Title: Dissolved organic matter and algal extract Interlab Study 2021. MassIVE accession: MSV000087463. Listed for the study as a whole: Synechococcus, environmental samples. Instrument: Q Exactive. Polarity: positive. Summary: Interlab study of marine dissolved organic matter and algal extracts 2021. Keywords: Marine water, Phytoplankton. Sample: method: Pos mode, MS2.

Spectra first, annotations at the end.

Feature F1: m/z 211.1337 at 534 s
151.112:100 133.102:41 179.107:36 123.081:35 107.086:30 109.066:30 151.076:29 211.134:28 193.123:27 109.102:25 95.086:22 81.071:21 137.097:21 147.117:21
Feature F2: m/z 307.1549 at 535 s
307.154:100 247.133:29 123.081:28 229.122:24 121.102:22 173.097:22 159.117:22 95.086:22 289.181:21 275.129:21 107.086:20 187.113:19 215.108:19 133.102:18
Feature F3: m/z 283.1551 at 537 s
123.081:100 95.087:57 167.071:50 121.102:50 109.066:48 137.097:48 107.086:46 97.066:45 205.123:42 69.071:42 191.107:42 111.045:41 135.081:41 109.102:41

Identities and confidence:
F1 (211.1337): The ion is C12H19O3+.
Fragment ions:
- 81.071 C6H9+
- 95.086 C7H11+
- 107.086 C8H11+
- 109.066 C7H9O+
- 109.102 C8H13+
- 147.117 C11H15+
- 151.076 C9H11O2+
- 151.112 C10H15O+
- 179.107 C11H15O2+
- 193.123 C12H17O2+
- 211.134 precursor
F2 (307.1549): The ion is C17H23O5+.
Fragment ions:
- 95.086 C7H11+
- 107.086 C8H11+
- 159.117 C12H15+
- 173.097 C12H13O+
- 187.113 C13H15O+
- 215.108 C14H15O2+
- 229.122 C15H17O2+
- 247.133 C15H19O3+
- 275.129 C16H19O4+
- 307.154 precursor
F3 (283.1551): C15H23O5+; most likely C15H22O5 as [M+H]+. No structure assigned.
Fragment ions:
- 69.071 C5H9+
- 95.087 C7H11+
- 97.066 C6H9O+
- 107.086 C8H11+
- 109.066 C7H9O+
- 109.102 C8H13+
- 111.045 C6H7O2+
- 135.081 C9H11O+
- 167.071 C9H11O3+
- 191.107 C12H15O2+
- 205.123 C13H17O2+
Ranked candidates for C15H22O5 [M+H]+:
- 0.45 artemisinin, CC1CCC2C(C)C(=O)OC3OC4(C)CCC1C32OO4
- 0.09 CC(C)C1C=C2C(=O)C(C)(C)C(=O)C(C)(C)C2(O)OO1
- 0.07 CC(=O)OC1CCC(C)(C)C23C=CC(C)(OO2)OC13C
- 0.05 COC12OOC(C)(C)C=C1C(=O)C(C)(C)C(=O)C2(C)C
- 0.34 none of these
